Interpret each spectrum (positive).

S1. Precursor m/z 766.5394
strong (>30%): 626.5243 [C37H73NO4P+] 625.5195 [C41H69O4+] 623.5026 [C41H67O4+] 164.0071
medium (5-30%): 721.4847 627.5318 [C41H71O4+] 601.5228 339.2908 [C24H37N+•] 184.0757 [C12H10NO+] 120.9661
Interpretation: The ion is C43H77NO8P+. Likely class: Glycerophospholipids. RT 554 s.

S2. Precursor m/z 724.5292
strong (>30%): 361.2747 [C26H35N+•]
medium (5-30%): 583.5063 [C39H67O3+] 365.2724 364.2617 [C25H34NO+] 362.2762 337.2726 [C21H37O3+] 330.2749 279.2679 [C19H35O+] 266.2874 171.1182
Interpretation: The ion is C41H75NO7P+. RT 556 s.

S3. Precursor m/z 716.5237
strong (>30%): 575.5051 264.2686 [C18H34N+]
medium (5-30%): 577.5190 [C37H69O4+] 576.5098 [C33H71NO4P+] 536.5040 [C34H66NO3+] 518.4932 [C34H64NO2+] 506.4944 265.2700 252.2679 [C17H34N+] 239.2343
Interpretation: Fragments are those of a phosphatidylethanolamine. Mass fits PE 34:2, C39H74NO8P, as [M+H]+. Sum composition; the individual chains are not resolved. RT 582 s.

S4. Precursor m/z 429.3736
strong (>30%): 165.0912 [C10H13O2+]
medium (5-30%): 429.3716 [C29H49O2+ (precursor)] 219.1399 205.1221 [C13H17O2+] 191.1063 [C12H15O2+] 177.0907 [C11H13O2+] 166.0949 163.1115 [C11H15O+] 149.0980 137.0947
Interpretation: The ion is C29H49O2+. Likely class: Prenol lipids. RT 630 s.
Structure candidates, most likely first: Cc1c(C)c2c(c(C)c1O)C=CC(C)(CCCC(C)CCCC(C)CCCC(C)C)O2 as [M+H]+ 0.12; Tocopherylquinone, CC1=C(C)C(=O)C(CCC(C)(O)CCCC(C)CCCC(C)CCCC(C)C)=C(C)C1=O as [M+H-H2O]+ 0.09; Cc1c(C)c2c(c(C)c1O)CCC(C)(CCCC(C)CCCC(C)CCCC(C)(C)O)O2 as [M+H-H2O]+ 0.04; 13-hydroxy-alpha-tocopherol, Cc1c(C)c2c(c(C)c1O)CCC(C)(CCCC(C)CCCC(C)CCCC(C)CO)O2 as [M+H-H2O]+ 0.03; something else 0.72

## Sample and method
Sample origin: Homo sapiens
Instrument: maXis
Study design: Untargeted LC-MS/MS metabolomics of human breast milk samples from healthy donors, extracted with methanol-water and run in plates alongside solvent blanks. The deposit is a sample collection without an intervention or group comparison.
Sample metadata: extract: methanol-water (4:1); clinical group: healthy; method: positive ESI, C18 RP-UPLC, maXis Impact, 5 uL injection; material: breast milk
Repository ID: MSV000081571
